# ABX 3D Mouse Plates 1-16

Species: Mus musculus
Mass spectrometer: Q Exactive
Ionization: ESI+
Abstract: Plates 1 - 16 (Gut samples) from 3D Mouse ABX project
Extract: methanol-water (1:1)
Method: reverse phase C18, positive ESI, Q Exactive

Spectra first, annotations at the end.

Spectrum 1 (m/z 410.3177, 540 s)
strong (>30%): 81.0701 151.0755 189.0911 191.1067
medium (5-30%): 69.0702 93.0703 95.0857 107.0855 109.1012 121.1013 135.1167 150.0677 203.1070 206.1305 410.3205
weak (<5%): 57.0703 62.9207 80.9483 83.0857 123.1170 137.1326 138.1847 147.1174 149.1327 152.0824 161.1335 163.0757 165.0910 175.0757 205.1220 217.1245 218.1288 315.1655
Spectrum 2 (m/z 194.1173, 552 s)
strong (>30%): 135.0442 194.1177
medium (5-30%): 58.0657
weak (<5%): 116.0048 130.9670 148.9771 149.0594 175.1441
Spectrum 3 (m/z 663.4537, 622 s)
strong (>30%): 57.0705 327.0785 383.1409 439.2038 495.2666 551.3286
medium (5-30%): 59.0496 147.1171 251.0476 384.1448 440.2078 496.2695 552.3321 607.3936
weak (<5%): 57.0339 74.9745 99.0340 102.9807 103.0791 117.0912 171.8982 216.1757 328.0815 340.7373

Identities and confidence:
1 (410.3177): Formula only (level 4): ion C28H42O2+; adduct uncertain.
Peaks: 69.0702 C5H9+; 81.0701 C6H9+; 83.0857 C6H11+; 93.0703 C7H9+; 95.0857 C7H11+; 107.0855 C8H11+; 109.1012 C8H13+; 121.1013 C9H13+; 123.1170 C9H15+; 135.1167 C10H15+; 147.1174 C11H15+; 149.1327 C11H17+; 150.0677 C9H10O2+•; 151.0755 C9H11O2+; 163.0757 C10H11O2+; 165.0910 C10H13O2+; 175.0757 C11H11O2+; 189.0911 C12H13O2+; 191.1067 C12H15O2+; 203.1070 C13H15O2+; 205.1220 C13H17O2+; 206.1305 C13H18O2+•; 410.3205 C28H42O2+ precursor
2 (194.1173): Likely formula C11H15NO2 ([M+H]+, ion C11H16NO2+).
Chance of each structure for C11H15NO2 [M+H]+: 0.11 1,3-Benzodioxolylbutanamine, CCC(N)Cc1ccc2c(c1)OCO2; 0.04 3-[[ethyl(methyl)amino]methyl]benzoic acid, CCN(C)Cc1cccc(C(=O)O)c1; 0.03 CNC(C)Cc1cccc(C(=O)O)c1 (in silico); 0.82 other
Peaks: 58.0657 C3H8N+ (loss of C8H8O2); 135.0442 C8H7O2+ (loss of C3H9N); 194.1177 C11H16NO2+ precursor
3 (663.4537): No confident match or formula.
